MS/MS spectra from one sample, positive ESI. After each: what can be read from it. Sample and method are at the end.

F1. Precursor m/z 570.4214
mz 86.0954 abund 2161 (C5H12N+)
mz 100.0740 abund 399
mz 129.0995 abund 614
mz 132.1004 abund 462
mz 183.1577 abund 419
mz 185.1646 abund 4441 (C10H21N2O+)
mz 186.1672 abund 597
mz 199.1790 abund 8833
mz 200.1386 abund 370
mz 200.1799 abund 829
mz 201.1228 abund 842 (C9H17N2O3+)
mz 206.1388 abund 406
mz 213.1593 abund 2222 (C11H21N2O2+)
mz 214.1598 abund 760
mz 226.1258 abund 490
mz 227.1741 abund 10000 (C12H23N2O2+)
mz 228.1767 abund 2411
mz 229.1086 abund 544 (C12H13N4O+)
mz 229.1538 abund 913 (C11H21N2O3+)
mz 231.1671 abund 2002
mz 242.1491 abund 707 (C11H20N3O3+)
mz 243.1666 abund 395
mz 326.2404 abund 812
mz 340.2593 abund 4492 (C18H34N3O3+)
mz 341.2599 abund 814
mz 439.3319 abund 758 (C28H43N2O2+)
mz 440.3238 abund 468
mz 537.2988 abund 410
Best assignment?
C29H56N5O6+; most likely C29H55N5O6 as [M+H]+. No structure assigned. Estimated probability 0.96. Observed at 4.6 min.

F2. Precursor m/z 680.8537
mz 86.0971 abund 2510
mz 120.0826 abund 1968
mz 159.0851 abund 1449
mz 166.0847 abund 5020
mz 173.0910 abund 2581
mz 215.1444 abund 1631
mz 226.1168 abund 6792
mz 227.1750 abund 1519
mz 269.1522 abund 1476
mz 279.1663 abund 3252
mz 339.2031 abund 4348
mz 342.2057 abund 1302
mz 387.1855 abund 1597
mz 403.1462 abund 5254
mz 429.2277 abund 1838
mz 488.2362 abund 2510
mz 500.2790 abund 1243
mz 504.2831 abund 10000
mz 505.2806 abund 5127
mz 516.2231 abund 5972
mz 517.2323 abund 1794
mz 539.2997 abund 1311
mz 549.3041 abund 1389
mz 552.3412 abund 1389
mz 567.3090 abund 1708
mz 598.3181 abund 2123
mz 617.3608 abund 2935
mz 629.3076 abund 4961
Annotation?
Not annotated. Observed at 4.7 min.

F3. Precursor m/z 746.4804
mz 120.0787 abund 920
mz 136.0738 abund 632
mz 157.1341 abund 748 (C8H17N2O+)
mz 185.1273 abund 4175 (C9H17N2O2+)
mz 185.1676 abund 596
mz 186.1305 abund 604
mz 199.1763 abund 909
mz 207.1108 abund 621
mz 213.1585 abund 2275 (C11H21N2O2+)
mz 227.1718 abund 1379
mz 237.1240 abund 825
mz 239.1716 abund 806 (C8H23N4O4+)
mz 284.1966 abund 10000 (C14H26N3O3+)
mz 285.1999 abund 1372
mz 298.2100 abund 2009 (C13H26N6O2+•)
mz 326.2355 abund 713
mz 355.2264 abund 999 (C23H31O3+)
mz 369.2527 abund 1130 (C23H33N2O2+)
mz 369.2885 abund 1061 (C24H37N2O+)
mz 397.2797 abund 9463
mz 398.2791 abund 2788 (C24H36N3O2+)
mz 411.2950 abund 1255
mz 468.3155 abund 2333 (C23H42N5O5+)
mz 482.3680 abund 1002
mz 510.3619 abund 3252
mz 511.3706 abund 677 (C23H51N4O8+)
mz 581.4023 abund 2556
mz 582.4011 abund 1284 (C33H52N5O4+)
Best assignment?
C38H64N7O8+; most likely C38H63N7O8 as [M+H]+. No structure assigned. Class: Polypeptides. Estimated probability 0.97. Observed at 4.7 min.

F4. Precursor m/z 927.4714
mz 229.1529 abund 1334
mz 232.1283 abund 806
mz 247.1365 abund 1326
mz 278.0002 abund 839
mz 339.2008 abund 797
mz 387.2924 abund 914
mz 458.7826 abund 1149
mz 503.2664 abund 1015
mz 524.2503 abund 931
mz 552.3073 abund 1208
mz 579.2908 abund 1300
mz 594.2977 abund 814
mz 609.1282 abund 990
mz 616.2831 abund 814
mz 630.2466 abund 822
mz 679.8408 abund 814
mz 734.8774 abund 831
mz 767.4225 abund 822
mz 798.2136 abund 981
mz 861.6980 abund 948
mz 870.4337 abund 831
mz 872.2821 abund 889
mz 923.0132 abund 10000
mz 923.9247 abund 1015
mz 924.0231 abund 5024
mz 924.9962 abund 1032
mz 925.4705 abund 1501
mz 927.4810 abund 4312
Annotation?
Unassigned. Observed at 4.9 min.

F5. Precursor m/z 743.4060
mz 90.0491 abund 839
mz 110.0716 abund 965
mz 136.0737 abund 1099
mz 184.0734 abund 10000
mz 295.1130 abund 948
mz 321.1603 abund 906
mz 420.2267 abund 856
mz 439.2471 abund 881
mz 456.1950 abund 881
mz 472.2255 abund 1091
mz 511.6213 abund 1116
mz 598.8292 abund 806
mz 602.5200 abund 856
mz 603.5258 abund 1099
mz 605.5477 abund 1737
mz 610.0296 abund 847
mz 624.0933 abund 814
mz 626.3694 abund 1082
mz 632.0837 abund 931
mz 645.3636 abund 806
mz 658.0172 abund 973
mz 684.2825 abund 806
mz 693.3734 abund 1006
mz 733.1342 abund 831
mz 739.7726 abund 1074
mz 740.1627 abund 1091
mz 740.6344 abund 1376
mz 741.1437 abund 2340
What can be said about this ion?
Unassigned. Observed at 5.7 min.

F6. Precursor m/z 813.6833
mz 104.0943 abund 466
mz 184.0729 abund 10000
mz 185.0844 abund 653
mz 187.1441 abund 806 (C9H19N2O2+)
mz 207.9939 abund 595
mz 260.1602 abund 672
mz 291.1386 abund 499
mz 366.1418 abund 730
mz 419.1928 abund 475
mz 421.2080 abund 494
mz 494.2062 abund 543
mz 522.3188 abund 562
mz 578.6730 abund 494
mz 627.5411 abund 792
mz 629.5552 abund 1364
mz 663.0676 abund 653
mz 663.7084 abund 509
mz 678.4038 abund 864
mz 694.1174 abund 499
mz 699.1136 abund 485
mz 722.7028 abund 475
mz 737.3988 abund 523
mz 740.8892 abund 576
mz 750.0466 abund 538
mz 803.6472 abund 485
mz 810.6077 abund 692
mz 811.6046 abund 730
mz 813.6871 abund 2756 (C47H94N2O6P+ (precursor))
What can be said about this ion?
SM 42:2;O2, C47H93N2O6P, [M+H]+; sphingomyelin by its class-specific fragments. Observed at 5.9 min.

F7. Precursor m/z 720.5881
mz 86.0938 abund 379
mz 97.1041 abund 422
mz 130.0685 abund 748
mz 136.0741 abund 798
mz 140.0704 abund 310
mz 180.0723 abund 347
mz 184.0732 abund 10000
mz 185.0794 abund 535
mz 197.1254 abund 500
mz 217.0780 abund 375
mz 235.1416 abund 425
mz 240.1311 abund 438
mz 241.1589 abund 385
mz 279.2674 abund 435 (C19H35O+)
mz 283.1471 abund 313
mz 327.1328 abund 588
mz 339.2834 abund 332
mz 340.3189 abund 313
mz 361.2761 abund 1189
mz 364.6883 abund 416
mz 367.1040 abund 416
mz 389.9939 abund 413
mz 509.8939 abund 313
mz 548.3323 abund 332
mz 577.5195 abund 1033 (C37H69O4+)
mz 582.8088 abund 441
mz 583.5194 abund 475 (C36H72O3P+)
mz 720.5884 abund 438 (C40H83NO7P+ (precursor))
What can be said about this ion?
[M+H]+ of PC O-32:0, C40H82NO7P (rule-based lipid annotation). Observed at 5.9 min.

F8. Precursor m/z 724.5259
mz 93.0686 abund 1027
mz 95.0842 abund 1196
mz 120.0815 abund 1747 (C8H10N+)
mz 125.1269 abund 897
mz 129.1004 abund 2046
mz 157.0990 abund 850
mz 159.0872 abund 1421
mz 169.1331 abund 1053
mz 184.0729 abund 6685
mz 203.1762 abund 1659
mz 215.1373 abund 1183
mz 266.2894 abund 1917
mz 279.2604 abund 1217
mz 331.1516 abund 1285
mz 337.2714 abund 2666
mz 361.2739 abund 10000 (C23H37O3+)
mz 362.2730 abund 2549
mz 364.2569 abund 1292
mz 365.3043 abund 1108 (C23H41O3+)
mz 367.2744 abund 782
mz 376.1953 abund 856
mz 405.2410 abund 843
mz 508.2596 abund 870
mz 513.2972 abund 856 (C27H46O7P+)
mz 583.5146 abund 1665
mz 648.0173 abund 795
mz 665.3801 abund 911
mz 721.5870 abund 768
Best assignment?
The ion is C41H75NO7P+. Class: Glycerophospholipids. Estimated probability 0.91. Observed at 6.0 min.

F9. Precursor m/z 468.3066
mz 95.0853 abund 615 (C7H11+)
mz 104.1080 abund 1344
mz 105.1102 abund 705
mz 117.0920 abund 688
mz 123.0765 abund 721
mz 125.0020 abund 1213
mz 140.0639 abund 672
mz 147.1123 abund 598
mz 184.0715 abund 10000
mz 185.0790 abund 967
mz 202.1071 abund 541 (C9H16NO4+)
mz 205.0064 abund 648
mz 217.1182 abund 754
mz 221.1158 abund 615 (C13H17O3+)
mz 222.0802 abund 729
mz 260.9068 abund 664
mz 285.0431 abund 812
mz 285.2393 abund 1459
mz 292.9302 abund 927
mz 294.0981 abund 688
mz 295.1547 abund 770
mz 300.0047 abund 853
mz 332.9814 abund 582
mz 337.1269 abund 549
mz 337.2060 abund 598
mz 406.7463 abund 869
mz 446.2451 abund 549
mz 468.3075 abund 697 (C22H47NO7P+ (precursor))
What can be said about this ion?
Level 3: LPC 14:0 | C22H46NO7P | [M+H]+. Observed at 6.2 min.

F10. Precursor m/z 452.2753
mz 84.0808 abund 572 (C5H10N+)
mz 95.0862 abund 982 (C7H11+)
mz 97.1070 abund 633
mz 109.1014 abund 1820 (C8H13+)
mz 111.0781 abund 1210
mz 111.1169 abund 544 (C8H15+)
mz 123.1154 abund 511
mz 126.1376 abund 644
mz 135.1161 abund 705 (C10H15+)
mz 137.1349 abund 505
mz 149.1288 abund 910
mz 163.0853 abund 577
mz 163.1496 abund 710
mz 179.1168 abund 633
mz 191.0181 abund 649
mz 195.1397 abund 566
mz 197.9986 abund 544
mz 219.2140 abund 1437
mz 228.9742 abund 505
mz 280.2319 abund 533
mz 280.2691 abund 1476
mz 297.2426 abund 511 (C18H33O3+)
mz 311.2567 abund 10000 (C19H35O3+)
mz 312.2602 abund 2136
mz 313.2713 abund 533
mz 319.1913 abund 516
mz 382.1420 abund 538
mz 435.0941 abund 505
Best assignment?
[M+H]+ of LPE 16:1, C21H42NO7P (rule-based lipid annotation). Double-bond position and branching are not determined. Observed at 6.2 min.

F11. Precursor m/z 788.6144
mz 106.0528 abund 338
mz 184.0730 abund 7222
mz 185.0714 abund 385
mz 186.0740 abund 550
mz 212.0975 abund 341
mz 221.1125 abund 302
mz 247.1143 abund 522
mz 308.2140 abund 305
mz 341.1494 abund 374
mz 341.3073 abund 465
mz 352.2814 abund 364
mz 357.1230 abund 336
mz 358.1653 abund 1322
mz 372.1555 abund 354
mz 372.1823 abund 532
mz 437.1941 abund 509
mz 454.1672 abund 387
mz 466.7663 abund 302
mz 524.2776 abund 369
mz 601.5186 abund 333
mz 603.5321 abund 2534 (C39H71O4+)
mz 604.5425 abund 1007
mz 605.5455 abund 10000
mz 605.8312 abund 318
mz 606.5535 abund 3215
mz 786.6014 abund 372
mz 788.6130 abund 2981 (C44H87NO8P+ (precursor))
Identity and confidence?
phosphatidylcholine; PC 36:1; C44H86NO8P; [M+H]+. Observed at 6.4 min.

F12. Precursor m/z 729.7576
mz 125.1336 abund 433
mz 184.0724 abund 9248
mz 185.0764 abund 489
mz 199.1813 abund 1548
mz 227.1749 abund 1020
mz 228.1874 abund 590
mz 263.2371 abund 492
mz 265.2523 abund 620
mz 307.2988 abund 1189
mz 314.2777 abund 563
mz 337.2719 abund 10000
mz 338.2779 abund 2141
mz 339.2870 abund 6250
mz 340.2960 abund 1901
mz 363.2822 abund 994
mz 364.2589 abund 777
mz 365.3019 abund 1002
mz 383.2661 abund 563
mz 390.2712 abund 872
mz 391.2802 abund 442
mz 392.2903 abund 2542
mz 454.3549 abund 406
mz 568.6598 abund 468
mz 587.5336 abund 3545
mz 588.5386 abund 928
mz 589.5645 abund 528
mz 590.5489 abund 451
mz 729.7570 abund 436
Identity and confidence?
Not annotated. Observed at 6.4 min.

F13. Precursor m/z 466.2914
mz 95.0836 abund 767
mz 104.1110 abund 595
mz 109.1017 abund 603 (C8H13+)
mz 110.1035 abund 737
mz 121.0645 abund 714 (C8H9O+)
mz 121.1004 abund 1399 (C9H13+)
mz 123.0392 abund 1161
mz 123.1255 abund 699
mz 125.1322 abund 833 (C9H17+)
mz 129.0450 abund 632
mz 135.1140 abund 721
mz 136.9317 abund 632
mz 137.1315 abund 632 (C10H17+)
mz 139.1094 abund 729
mz 140.1625 abund 804
mz 193.0155 abund 603
mz 233.0739 abund 655
mz 249.1272 abund 610 (C18H17O+)
mz 251.2386 abund 1005
mz 275.0651 abund 818
mz 325.2710 abund 10000
mz 326.2797 abund 685
mz 327.2757 abund 870
mz 338.1658 abund 699
mz 357.0581 abund 632
mz 365.2637 abund 982
mz 366.2619 abund 1124 (C21H36NO4+)
mz 424.3478 abund 729
Which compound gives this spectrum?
Fragments are those of a lysophosphatidylethanolamine. Mass fits LPE 17:1, C22H44NO7P, as [M+H]+. Double-bond position and branching are not determined. Observed at 6.5 min.

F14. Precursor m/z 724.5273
mz 87.0545 abund 616
mz 91.0541 abund 529 (C7H7+)
mz 95.0835 abund 735
mz 119.0882 abund 810
mz 121.0991 abund 613
mz 134.1034 abund 751
mz 135.1159 abund 998 (C10H15+)
mz 147.1148 abund 660
mz 177.1673 abund 510
mz 184.0722 abund 8984
mz 185.0773 abund 963
mz 186.0750 abund 585
mz 203.1793 abund 1210 (C15H23+)
mz 266.2827 abund 645 (C18H36N+)
mz 279.2693 abund 1940
mz 280.2686 abund 529
mz 337.2717 abund 4514 (C21H37O3+)
mz 339.2887 abund 1238 (C21H39O3+)
mz 361.2724 abund 10000 (C23H37O3+)
mz 362.2741 abund 2717
mz 363.2860 abund 973
mz 364.2570 abund 2922
mz 392.2899 abund 1329 (C24H40O4+•)
mz 437.1963 abund 576
mz 438.2937 abund 1017
mz 475.2044 abund 594
mz 583.5083 abund 507 (C39H67O3+)
mz 587.5341 abund 594
Identity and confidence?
The ion is C41H75NO7P+. Class: Glycerophospholipids. Estimated probability 1.00. Observed at 6.6 min.

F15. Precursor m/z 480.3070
mz 95.0886 abund 1184
mz 98.9773 abund 610
mz 104.1056 abund 568
mz 107.0805 abund 885
mz 109.0998 abund 708
mz 115.0734 abund 739
mz 121.1026 abund 580
mz 124.9993 abund 2087 (C2H6O4P+)
mz 128.9825 abund 616
mz 133.0943 abund 537
mz 165.1107 abund 635
mz 178.0854 abund 848 (C10H12NO2+)
mz 181.1638 abund 574
mz 184.0729 abund 1587
mz 217.1254 abund 659
mz 239.0826 abund 586 (C12H16O3P+)
mz 247.2346 abund 836
mz 273.1358 abund 616
mz 293.1620 abund 549
mz 308.3058 abund 763
mz 337.1980 abund 525
mz 337.2704 abund 2319
mz 339.2887 abund 10000 (C21H39O3+)
mz 340.2922 abund 3193
mz 341.2847 abund 574
mz 378.2238 abund 861
mz 389.1904 abund 726
mz 464.3529 abund 531
Identity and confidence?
The ion is C23H47NO7P+. Class: Glycerophospholipids. Estimated probability 0.99. Observed at 6.6 min.

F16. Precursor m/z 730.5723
mz 123.1162 abund 311
mz 125.0995 abund 303
mz 135.1154 abund 421
mz 184.0723 abund 10000
mz 263.2346 abund 508
mz 282.2805 abund 1571
mz 307.2968 abund 355
mz 308.2919 abund 417
mz 313.2678 abund 387
mz 337.2715 abund 5356
mz 338.2734 abund 1278
mz 339.2876 abund 5815 (C21H39O3+)
mz 340.2877 abund 1182
mz 341.2960 abund 683
mz 366.3067 abund 394
mz 390.2711 abund 681
mz 392.2906 abund 1631 (C20H43NO4P+)
mz 393.2961 abund 303
mz 587.5394 abund 912 (C39H71O3+)
mz 588.5403 abund 467
mz 589.5473 abund 1003
mz 591.5339 abund 515 (C38H71O4+)
What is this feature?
The ion is C41H81NO7P+. Class: Glycerophospholipids. Estimated probability 1.00. Observed at 6.6 min.

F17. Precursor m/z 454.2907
mz 85.1023 abund 306
mz 137.1314 abund 320
mz 239.2356 abund 770 (C16H31O+)
mz 257.2459 abund 1324 (C16H33O2+)
mz 282.2789 abund 1321 (C18H36NO+)
mz 283.2832 abund 407
mz 313.2724 abund 10000 (C19H37O3+)
mz 314.2806 abund 1504
What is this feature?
[M+H]+ of LPE 16:0, C21H44NO7P (rule-based lipid annotation). Observed at 6.6 min.

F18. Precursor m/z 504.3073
mz 79.0583 abund 687
mz 81.0698 abund 880 (C6H9+)
mz 91.0549 abund 895 (C7H7+)
mz 93.0709 abund 1942
mz 95.0857 abund 1349 (C7H11+)
mz 104.1070 abund 2812 (C5H14NO+)
mz 107.0848 abund 2072 (C8H11+)
mz 109.1021 abund 1271
mz 111.0811 abund 1008 (C7H11O+)
mz 120.0903 abund 677
mz 122.0941 abund 712
mz 123.1141 abund 657
mz 124.9968 abund 766
mz 133.1030 abund 1676
mz 135.0768 abund 1122
mz 135.1174 abund 826 (C10H15+)
mz 137.1296 abund 766
mz 151.1140 abund 643
mz 159.1110 abund 707
mz 184.0733 abund 3738
mz 189.1648 abund 781
mz 275.1423 abund 900 (C20H19O+)
mz 295.1488 abund 707
mz 332.2937 abund 845 (C22H38NO+)
mz 339.2812 abund 1142
mz 363.2878 abund 10000 (C23H39O3+)
mz 364.2989 abund 2482
mz 365.2930 abund 786
What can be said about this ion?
The ion is C25H47NO7P+. Class: Glycerophospholipids. Estimated probability 0.99. Observed at 6.7 min.

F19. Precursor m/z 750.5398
mz 107.0842 abund 350
mz 161.1322 abund 312
mz 184.0731 abund 10000
mz 185.0748 abund 994
mz 203.1801 abund 410
mz 269.2264 abund 399
mz 339.2903 abund 400
mz 361.2724 abund 3330 (C23H37O3+)
mz 362.2788 abund 629
mz 363.2798 abund 396
mz 364.2638 abund 348
mz 387.2908 abund 1373 (C28H37N+•)
mz 390.2751 abund 480 (C20H41NO4P+)
mz 392.2906 abund 414 (C20H43NO4P+)
mz 606.5495 abund 831
mz 609.5165 abund 365
mz 611.5403 abund 301
mz 613.5516 abund 475
mz 748.6263 abund 329
Best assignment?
The ion is C43H77NO7P+. Class: Glycerophospholipids. Estimated probability 0.96. Observed at 6.7 min.

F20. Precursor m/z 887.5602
mz 147.0892 abund 318
mz 247.1177 abund 592 (C11H19O6+)
mz 269.2281 abund 453
mz 283.0210 abund 433 (C8H12O9P+)
mz 341.3028 abund 1469
mz 454.2877 abund 518
mz 605.5345 abund 349
mz 627.5320 abund 10000 (C41H71O4+)
mz 628.5319 abund 4575
mz 629.5469 abund 3455 (C41H73O4+)
mz 630.5469 abund 1108
mz 631.5573 abund 417
mz 843.6979 abund 342
mz 885.5982 abund 513
mz 887.5528 abund 303 (C47H84O13P+ (precursor))
Best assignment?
C47H84O13P+; most likely C47H83O13P as [M+H]+. No structure assigned. Class: Glycerophospholipids. Estimated probability 0.94. Observed at 6.7 min.

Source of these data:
Source: Homo sapiens
MS platform: maXis
Preparation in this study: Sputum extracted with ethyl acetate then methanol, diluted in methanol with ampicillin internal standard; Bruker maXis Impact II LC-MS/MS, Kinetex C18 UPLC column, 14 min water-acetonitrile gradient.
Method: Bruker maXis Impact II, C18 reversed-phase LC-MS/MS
Extract: ethyl acetate and methanol
Material: sputum
Clinical group: cystic fibrosis
Study: Longitudinal CF Sputum Samples
